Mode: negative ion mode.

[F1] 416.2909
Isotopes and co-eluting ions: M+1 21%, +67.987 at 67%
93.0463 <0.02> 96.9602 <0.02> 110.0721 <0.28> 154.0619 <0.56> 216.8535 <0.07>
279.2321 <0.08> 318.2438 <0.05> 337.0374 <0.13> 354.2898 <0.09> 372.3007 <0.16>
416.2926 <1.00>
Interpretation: Ion C24H38N3O3-, likely [M-H]- of C24H39N3O3; structure open. Class: Carboxylic acids and derivatives. Observed at 5.1 min. Energy setting: 30.
Ranked candidates for C24H39N3O3 [M-H]-: His-C18:2, CCCCCC=CCC=CCCCCCCCC(=O)NC(Cc1ncc[nH]1)C(=O)O: 0.17 | not listed: 0.83

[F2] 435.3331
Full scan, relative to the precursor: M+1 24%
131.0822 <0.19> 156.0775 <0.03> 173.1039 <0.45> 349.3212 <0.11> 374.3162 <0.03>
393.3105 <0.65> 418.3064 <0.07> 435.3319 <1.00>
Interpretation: Main product ions: 393.3105 C23H41N2O3-, 173.1039 C6H13N4O2-. Composition C24H43N4O3-; not identified further. Class: Carboxylic acids and derivatives. Observed at 5.1 min. Energy setting: 30.

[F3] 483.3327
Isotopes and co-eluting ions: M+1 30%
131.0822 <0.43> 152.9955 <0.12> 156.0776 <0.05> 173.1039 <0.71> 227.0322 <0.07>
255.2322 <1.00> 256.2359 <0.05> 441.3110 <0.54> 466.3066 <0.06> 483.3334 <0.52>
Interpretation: Ion C28H43N4O3-, likely [M-H]- of C28H44N4O3; structure open. Class: Carboxylic acids and derivatives. Observed at 5.1 min. Energy setting: 30.

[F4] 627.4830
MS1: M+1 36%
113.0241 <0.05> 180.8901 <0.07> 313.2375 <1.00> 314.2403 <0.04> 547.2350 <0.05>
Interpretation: Composition C36H67O8-; not identified further. Class: Fatty Acyls. Observed at 5.1 min. Energy setting: 30.

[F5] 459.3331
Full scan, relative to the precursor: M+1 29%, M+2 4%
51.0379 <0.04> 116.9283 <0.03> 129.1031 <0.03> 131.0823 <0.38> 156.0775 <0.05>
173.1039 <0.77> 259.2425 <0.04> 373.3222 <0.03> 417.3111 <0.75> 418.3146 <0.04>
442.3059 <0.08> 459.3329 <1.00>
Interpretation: Fragments: 442.3059 C26H40N3O3-, 417.3111 C25H41N2O3-, 173.1039 C6H13N4O2-, 156.0775 C6H10N3O2-, 131.0823 C5H11N2O2-, 129.1031 C6H13N2O-. Level 3: related to the [M-H]- ion of Arg-DCA, CC(CCC(=O)NC(CCCN=C(N)N)C(=O)O)C1CCC2C3CCC4CC(O)CCC4(C)C3CC(O)C12C, with -C4H8O2 (-88.0524 Da). (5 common, 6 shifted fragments) Ion C26H43N4O3-, neutral C26H44N4O3. The link is tentative. Observed at 5.1 min. Energy setting: 30.

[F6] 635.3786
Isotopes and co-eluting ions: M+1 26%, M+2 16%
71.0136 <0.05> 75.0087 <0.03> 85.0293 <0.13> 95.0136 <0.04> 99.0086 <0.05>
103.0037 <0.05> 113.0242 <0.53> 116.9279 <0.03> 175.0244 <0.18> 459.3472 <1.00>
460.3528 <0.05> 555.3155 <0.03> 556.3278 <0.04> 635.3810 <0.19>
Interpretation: Peaks explained: 459.3472 C29H47O4-, 175.0244 C6H7O6-, 113.0242 C5H5O3-, 99.0086 C4H3O3-, 85.0293 C4H5O2-, 71.0136 C3H3O2-. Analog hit: Olean-12-en-28-oic acid, 3-(beta-D-glucopyranuronosyloxy)-23-hydroxy-, (3beta,5xi,9xi,18xi)- | CC1(C)CCC2(C(=O)O)CCC3(C)C(=CCC4C5(C)CCC(OC6OC(C(=O)O)C(O)C(O)C6O)C(C)(CO)C5CCC43C)C2C1 | [M-H]- | delta -12.0000 | -C. 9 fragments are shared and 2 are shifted. So [M-H]- of C35H56O10. The formula is firmer than the structure. Observed at 5.1 min. Energy setting: 30.

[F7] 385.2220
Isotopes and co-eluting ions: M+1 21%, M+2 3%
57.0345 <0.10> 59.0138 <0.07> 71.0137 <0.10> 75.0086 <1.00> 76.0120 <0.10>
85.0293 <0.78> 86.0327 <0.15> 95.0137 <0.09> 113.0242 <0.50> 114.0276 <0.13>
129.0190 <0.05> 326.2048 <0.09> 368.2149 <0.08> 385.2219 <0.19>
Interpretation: Fragment formulas: 113.0242 C5H5O3-, 85.0293 C4H5O2-, 75.0086 C2H3O3-, 57.0345 C3H5O-. Ion C20H33O7-, likely [M-H]- of C20H34O7; structure open. Observed at 5.1 min. Energy setting: 30.

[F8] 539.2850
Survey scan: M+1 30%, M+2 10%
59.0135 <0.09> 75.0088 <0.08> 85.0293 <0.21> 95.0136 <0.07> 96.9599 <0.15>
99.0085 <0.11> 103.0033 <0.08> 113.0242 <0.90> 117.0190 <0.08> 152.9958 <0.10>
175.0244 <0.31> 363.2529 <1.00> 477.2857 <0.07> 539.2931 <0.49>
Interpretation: Best ion formula, uncertain: C28H43O10-. Observed at 5.1 min. Energy setting: 30.

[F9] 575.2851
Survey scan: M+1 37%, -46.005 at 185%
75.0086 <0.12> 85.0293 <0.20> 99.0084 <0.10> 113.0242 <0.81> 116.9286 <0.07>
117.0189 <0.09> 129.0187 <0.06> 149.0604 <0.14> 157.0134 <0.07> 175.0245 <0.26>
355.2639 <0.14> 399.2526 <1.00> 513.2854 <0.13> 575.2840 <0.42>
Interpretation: Composition C31H43O10-; not identified further. Observed at 5.2 min. Energy setting: 30.

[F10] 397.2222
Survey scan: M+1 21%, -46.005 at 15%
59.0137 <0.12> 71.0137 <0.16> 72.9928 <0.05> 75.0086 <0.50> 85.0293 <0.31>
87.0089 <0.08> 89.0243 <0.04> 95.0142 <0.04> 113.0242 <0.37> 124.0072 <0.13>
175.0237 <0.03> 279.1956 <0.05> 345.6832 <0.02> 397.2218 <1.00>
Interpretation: Composition C21H33O7-; not identified further. Observed at 5.2 min. Energy setting: 30.

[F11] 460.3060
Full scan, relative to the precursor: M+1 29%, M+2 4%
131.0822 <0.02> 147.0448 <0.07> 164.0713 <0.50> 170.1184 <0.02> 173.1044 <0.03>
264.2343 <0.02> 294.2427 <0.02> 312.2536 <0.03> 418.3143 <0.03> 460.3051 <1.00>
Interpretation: Ion C27H42NO5-, likely [M-H]- of C27H43NO5; structure open. Class: Carboxylic acids and derivatives. Observed at 5.2 min. Energy setting: 30.
Ranked candidates for C27H43NO5 [M-H]-: O=C(CCCCCCCC1OC1CCCCCCCCO)NC(Cc1ccccc1)C(=O)O (in silico): 0.17 | not listed: 0.83

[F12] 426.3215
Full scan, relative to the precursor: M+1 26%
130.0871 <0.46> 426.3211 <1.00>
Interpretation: Ion C24H44NO5-, likely [M-H]- of C24H45NO5; structure open. Class: Carboxylic acids and derivatives. Observed at 5.2 min. Energy setting: 30.
Ranked candidates for C24H45NO5 [M-H]-: CC(C)CC(NC(=O)CCCCCCCC1OC1CCCCCCCCO)C(=O)O (in silico): 0.09 | CCC(C)C(NC(=O)CCCCCCCC1OC1CCCCCCCCO)C(=O)O (in silico): 0.08 | not listed: 0.83

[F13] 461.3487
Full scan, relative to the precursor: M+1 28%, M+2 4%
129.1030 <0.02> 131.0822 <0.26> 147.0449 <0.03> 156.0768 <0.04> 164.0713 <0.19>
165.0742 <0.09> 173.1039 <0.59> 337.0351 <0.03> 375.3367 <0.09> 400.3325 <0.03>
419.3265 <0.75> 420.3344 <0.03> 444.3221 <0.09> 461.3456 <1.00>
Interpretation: Unknown. Observed at 5.2 min. Energy setting: 30.

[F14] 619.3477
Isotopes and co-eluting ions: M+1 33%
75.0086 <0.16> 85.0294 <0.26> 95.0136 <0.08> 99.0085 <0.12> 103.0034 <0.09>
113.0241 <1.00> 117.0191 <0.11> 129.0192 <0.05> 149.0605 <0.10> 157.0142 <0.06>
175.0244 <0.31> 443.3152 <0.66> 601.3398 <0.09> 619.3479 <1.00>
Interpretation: Composition C34H51O10-; not identified further. Observed at 5.2 min. Energy setting: 30.

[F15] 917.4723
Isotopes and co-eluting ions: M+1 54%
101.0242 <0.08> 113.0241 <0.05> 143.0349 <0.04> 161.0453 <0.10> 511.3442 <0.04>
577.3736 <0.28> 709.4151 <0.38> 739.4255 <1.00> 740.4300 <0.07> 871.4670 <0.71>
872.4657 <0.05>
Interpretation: Peaks explained: 871.4670 C44H71O17-, 739.4255 C39H63O13-. Composition C45H73O19-; not identified further. Class: Steroids and steroid derivatives. Observed at 5.2 min. Energy setting: 30.

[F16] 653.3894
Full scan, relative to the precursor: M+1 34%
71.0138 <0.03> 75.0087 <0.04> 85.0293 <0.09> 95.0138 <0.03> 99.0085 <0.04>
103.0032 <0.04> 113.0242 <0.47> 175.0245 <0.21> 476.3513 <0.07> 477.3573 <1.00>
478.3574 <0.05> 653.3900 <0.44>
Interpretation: Composition C35H57O11-; not identified further. Observed at 5.2 min. Energy setting: 30.

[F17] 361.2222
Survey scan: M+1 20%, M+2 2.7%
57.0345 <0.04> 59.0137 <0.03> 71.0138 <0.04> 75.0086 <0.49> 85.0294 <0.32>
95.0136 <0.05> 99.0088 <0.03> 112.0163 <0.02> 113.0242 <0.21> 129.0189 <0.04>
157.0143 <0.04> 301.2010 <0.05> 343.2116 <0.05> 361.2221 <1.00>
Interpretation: Level 3: related to the [M-H]- ion of Androsterone glucuronide, CC12CCC3C(CCC4CC(OC5OC(C(=O)O)C(O)C(O)C5O)CCC43C)C1CCC2=O, with -C7H4O (-104.0262 Da). (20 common, 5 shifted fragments) Ion C18H33O7-, neutral C18H34O7. Observed at 5.3 min. Energy setting: 30.

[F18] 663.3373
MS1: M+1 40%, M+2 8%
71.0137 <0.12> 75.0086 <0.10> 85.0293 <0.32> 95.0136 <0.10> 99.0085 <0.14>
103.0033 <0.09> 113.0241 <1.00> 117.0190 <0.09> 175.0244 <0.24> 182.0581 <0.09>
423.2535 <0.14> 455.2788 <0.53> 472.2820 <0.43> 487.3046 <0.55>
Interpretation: Composition C35H51O12-; not identified further. Observed at 5.3 min. Energy setting: 30.

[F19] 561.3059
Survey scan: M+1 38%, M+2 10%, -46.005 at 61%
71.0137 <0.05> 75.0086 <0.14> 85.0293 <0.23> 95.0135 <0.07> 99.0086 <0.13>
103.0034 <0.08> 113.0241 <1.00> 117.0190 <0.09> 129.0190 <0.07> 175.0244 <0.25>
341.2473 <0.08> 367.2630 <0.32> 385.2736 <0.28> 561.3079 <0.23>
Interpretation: Best ion formula, uncertain: C31H45O9-. Observed at 5.3 min. Energy setting: 30.

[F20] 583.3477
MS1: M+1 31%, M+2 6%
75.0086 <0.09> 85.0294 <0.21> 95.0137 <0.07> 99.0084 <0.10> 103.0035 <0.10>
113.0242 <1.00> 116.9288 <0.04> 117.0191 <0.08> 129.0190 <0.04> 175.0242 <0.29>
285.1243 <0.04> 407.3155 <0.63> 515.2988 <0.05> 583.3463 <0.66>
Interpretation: Assigned ions: 407.3155 C25H43O4-, 175.0242 C6H7O6-, 113.0242 C5H5O3-, 103.0035 C3H3O4-, 99.0084 C4H3O3-, 85.0294 C4H5O2-. Best ion formula, uncertain: C31H51O10-. Observed at 5.3 min. Energy setting: 30.

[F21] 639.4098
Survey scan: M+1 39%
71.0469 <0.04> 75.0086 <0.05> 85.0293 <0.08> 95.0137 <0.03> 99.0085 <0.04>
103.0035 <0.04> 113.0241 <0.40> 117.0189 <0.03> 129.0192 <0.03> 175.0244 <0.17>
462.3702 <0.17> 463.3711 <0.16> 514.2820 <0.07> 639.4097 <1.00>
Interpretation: Main product ions: 175.0244 C6H7O6-, 113.0241 C5H5O3-, 103.0035 C3H3O4-, 99.0085 C4H3O3-, 85.0293 C4H5O2-, 75.0086 C2H3O3-. Ion C35H59O10-, likely [M-H]- of C35H60O10; structure open. Observed at 5.3 min. Energy setting: 30.

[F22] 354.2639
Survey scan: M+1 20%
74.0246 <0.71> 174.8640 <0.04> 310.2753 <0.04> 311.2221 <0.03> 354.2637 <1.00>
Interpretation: Composition C20H36NO4-; not identified further. Class: Carboxylic acids and derivatives. Observed at 5.3 min. Energy setting: 30.

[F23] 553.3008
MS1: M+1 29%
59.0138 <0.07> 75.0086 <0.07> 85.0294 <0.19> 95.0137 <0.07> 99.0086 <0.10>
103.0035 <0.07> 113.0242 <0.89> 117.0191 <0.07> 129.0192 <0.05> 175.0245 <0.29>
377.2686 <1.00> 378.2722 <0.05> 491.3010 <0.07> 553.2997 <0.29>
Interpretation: Composition C29H45O10-; not identified further. Class: Steroids and steroid derivatives. Observed at 5.3 min. Energy setting: 30.

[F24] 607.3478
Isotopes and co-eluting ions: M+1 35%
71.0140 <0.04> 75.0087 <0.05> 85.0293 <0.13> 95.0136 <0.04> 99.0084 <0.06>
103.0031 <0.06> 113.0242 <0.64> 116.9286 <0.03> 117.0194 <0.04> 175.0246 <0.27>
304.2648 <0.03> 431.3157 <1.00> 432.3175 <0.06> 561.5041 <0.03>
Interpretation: Main product ions: 431.3157 C27H43O4-, 113.0242 C5H5O3-. Best ion formula, uncertain: C33H51O10-. Observed at 5.3 min. Energy setting: 30.

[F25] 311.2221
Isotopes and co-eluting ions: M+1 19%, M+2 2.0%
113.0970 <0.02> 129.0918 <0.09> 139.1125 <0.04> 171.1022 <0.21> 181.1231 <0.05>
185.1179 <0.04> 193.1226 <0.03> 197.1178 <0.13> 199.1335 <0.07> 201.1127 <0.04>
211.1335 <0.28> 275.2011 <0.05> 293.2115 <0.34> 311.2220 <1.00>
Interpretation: Composition C18H31O4-; not identified further. Observed at 5.3 min. Energy setting: 30.

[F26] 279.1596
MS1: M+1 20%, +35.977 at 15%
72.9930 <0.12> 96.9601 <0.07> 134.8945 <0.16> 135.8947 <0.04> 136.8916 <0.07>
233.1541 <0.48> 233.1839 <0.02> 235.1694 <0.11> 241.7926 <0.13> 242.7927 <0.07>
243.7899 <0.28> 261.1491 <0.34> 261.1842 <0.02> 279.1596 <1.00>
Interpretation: Composition C16H23O4-; not identified further. Observed at 5.4 min. Energy setting: 30.

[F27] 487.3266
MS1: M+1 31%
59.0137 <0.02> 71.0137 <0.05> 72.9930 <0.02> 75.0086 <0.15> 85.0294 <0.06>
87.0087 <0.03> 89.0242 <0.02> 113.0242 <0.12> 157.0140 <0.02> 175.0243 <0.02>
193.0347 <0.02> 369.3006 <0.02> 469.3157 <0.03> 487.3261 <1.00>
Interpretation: Ion C26H47O8-, likely [M-H]- of C26H48O8; structure open. Observed at 5.4 min. Energy setting: 30.

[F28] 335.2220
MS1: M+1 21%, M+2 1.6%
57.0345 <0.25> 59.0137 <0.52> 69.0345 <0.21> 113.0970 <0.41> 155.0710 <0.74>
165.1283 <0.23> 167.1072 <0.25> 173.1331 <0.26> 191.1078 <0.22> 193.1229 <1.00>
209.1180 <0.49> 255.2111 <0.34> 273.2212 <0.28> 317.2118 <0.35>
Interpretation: Fragment formulas: 193.1229 C12H17O2-, 155.0710 C8H11O3-, 59.0137 C2H3O2-. Composition C20H31O4-; not identified further. Class: Fatty Acyls. Observed at 5.5 min. Energy setting: 30.

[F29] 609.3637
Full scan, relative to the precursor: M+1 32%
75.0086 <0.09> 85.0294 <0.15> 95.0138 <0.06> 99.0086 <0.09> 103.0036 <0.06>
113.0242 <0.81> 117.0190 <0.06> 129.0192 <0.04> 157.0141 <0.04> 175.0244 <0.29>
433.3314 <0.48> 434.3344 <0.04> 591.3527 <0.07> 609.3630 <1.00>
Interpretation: Main product ions: 433.3314 C27H45O4-, 113.0242 C5H5O3-. Composition C33H53O10-; not identified further. Observed at 5.5 min. Energy setting: 30.

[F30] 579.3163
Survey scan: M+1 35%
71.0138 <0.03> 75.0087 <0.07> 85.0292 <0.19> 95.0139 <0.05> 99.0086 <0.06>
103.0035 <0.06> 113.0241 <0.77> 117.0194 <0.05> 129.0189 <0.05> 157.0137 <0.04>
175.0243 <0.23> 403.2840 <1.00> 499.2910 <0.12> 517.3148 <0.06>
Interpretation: Main product ions: 403.2840 C25H39O4-, 175.0243 C6H7O6-, 113.0241 C5H5O3-, 85.0292 C4H5O2-. Composition C31H47O10-; not identified further. Observed at 5.5 min. Energy setting: 30.

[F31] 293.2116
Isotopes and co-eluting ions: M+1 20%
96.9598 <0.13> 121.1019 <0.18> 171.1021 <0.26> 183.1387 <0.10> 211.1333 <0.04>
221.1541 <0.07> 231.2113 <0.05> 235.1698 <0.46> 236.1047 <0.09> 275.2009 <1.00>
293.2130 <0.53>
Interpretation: Fragment formulas: 275.2009 C18H27O2-, 235.1698 C15H23O2-, 171.1021 C9H15O3-, 121.1019 C9H13-. Composition C18H29O3-; not identified further. Class: Fatty Acyls. Observed at 5.5 min. Energy setting: 30.

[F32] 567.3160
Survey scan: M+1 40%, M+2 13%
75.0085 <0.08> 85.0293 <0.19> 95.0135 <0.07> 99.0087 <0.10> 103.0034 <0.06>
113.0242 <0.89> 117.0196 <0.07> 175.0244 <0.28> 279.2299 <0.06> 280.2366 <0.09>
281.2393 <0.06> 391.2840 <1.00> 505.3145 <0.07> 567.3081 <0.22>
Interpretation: Composition C30H47O10-; not identified further. Class: Steroids and steroid derivatives. Observed at 5.5 min. Energy setting: 30.

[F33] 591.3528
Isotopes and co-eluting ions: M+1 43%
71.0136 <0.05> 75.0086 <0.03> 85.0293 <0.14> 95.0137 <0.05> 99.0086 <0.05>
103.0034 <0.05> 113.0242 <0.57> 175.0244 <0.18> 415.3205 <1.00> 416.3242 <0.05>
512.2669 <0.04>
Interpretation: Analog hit: Olean-12-en-28-oic acid, 3-(beta-D-glucopyranuronosyloxy)-23-hydroxy-, (3beta,5xi,9xi,18xi)- | CC1(C)CCC2(C(=O)O)CCC3(C)C(=CCC4C5(C)CCC(OC6OC(C(=O)O)C(O)C(O)C6O)C(C)(CO)C5CCC43C)C2C1 | [M-H]- | delta -56.0262 | -C3H4O. (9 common, 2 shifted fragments) Ion C33H51O9-, neutral C33H52O9. The formula is firmer than the structure. Observed at 5.5 min. Energy setting: 30.

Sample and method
Source: Mus musculus
Instrument: Thermo Orbitrap Exploris 120
Preparation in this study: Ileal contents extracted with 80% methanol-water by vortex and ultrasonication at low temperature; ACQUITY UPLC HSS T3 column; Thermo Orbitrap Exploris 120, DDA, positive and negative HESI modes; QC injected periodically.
Sample metadata: extract: 80% methanol-water; material: ileal contents; dose: 12 mg/kg; treatment: sodium fluoride (gavage); strain: C57BL/6J; time: 8 weeks
Project: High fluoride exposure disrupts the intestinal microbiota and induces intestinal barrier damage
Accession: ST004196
